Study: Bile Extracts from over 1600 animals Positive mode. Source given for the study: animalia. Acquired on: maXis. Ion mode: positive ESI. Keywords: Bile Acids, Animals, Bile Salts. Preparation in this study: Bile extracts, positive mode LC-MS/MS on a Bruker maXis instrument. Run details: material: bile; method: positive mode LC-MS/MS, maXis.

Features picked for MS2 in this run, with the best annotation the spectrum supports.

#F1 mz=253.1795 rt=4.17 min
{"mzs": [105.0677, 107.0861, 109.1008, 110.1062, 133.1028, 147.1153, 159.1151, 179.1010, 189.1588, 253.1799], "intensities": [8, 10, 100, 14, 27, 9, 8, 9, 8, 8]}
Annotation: Composition C15H25O3+; not identified further.

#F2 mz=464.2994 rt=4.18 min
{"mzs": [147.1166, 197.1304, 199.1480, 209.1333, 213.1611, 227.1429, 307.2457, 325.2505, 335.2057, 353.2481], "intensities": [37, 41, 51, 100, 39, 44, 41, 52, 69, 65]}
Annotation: Ion C26H42NO6+, likely [M+H]+ of C26H41NO6; structure open. Likely class: Steroids and steroid derivatives.

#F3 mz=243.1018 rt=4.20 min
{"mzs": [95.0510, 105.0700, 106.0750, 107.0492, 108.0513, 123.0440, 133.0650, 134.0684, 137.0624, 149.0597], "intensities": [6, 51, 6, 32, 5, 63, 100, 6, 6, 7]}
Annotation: Ion C15H15O3+, likely [M+H]+ of C15H14O3; structure open. Likely class: Isoflavonoids.
Chance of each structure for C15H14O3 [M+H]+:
Equol, Oc1ccc(C2COc3cc(O)ccc3C2)cc1 0.30
3-(3-hydroxyphenyl)-3,4-dihydro-2H-1-benzopyran-7-ol, Oc1cccc(C2COc3cc(O)ccc3C2)c1 0.04
none of these 0.66

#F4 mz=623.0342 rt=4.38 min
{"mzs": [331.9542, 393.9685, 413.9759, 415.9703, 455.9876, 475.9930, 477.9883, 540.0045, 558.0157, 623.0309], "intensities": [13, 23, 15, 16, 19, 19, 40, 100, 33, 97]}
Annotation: Unknown.

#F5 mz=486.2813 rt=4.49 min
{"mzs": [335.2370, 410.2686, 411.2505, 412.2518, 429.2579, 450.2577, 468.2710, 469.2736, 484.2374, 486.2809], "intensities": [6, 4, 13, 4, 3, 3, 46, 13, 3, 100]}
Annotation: Ion C26H41NNaO6+, likely [M+Na]+ of C26H41NO6; structure open. Likely class: Steroids and steroid derivatives.
Chance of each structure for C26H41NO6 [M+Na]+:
7-oxo-glycodeoxycholate, CC(CCC(=O)NCC(=O)O)C1CCC2C3C(=O)CC4CC(O)CCC4(C)C3CC(O)C12C 0.36
none of these 0.64
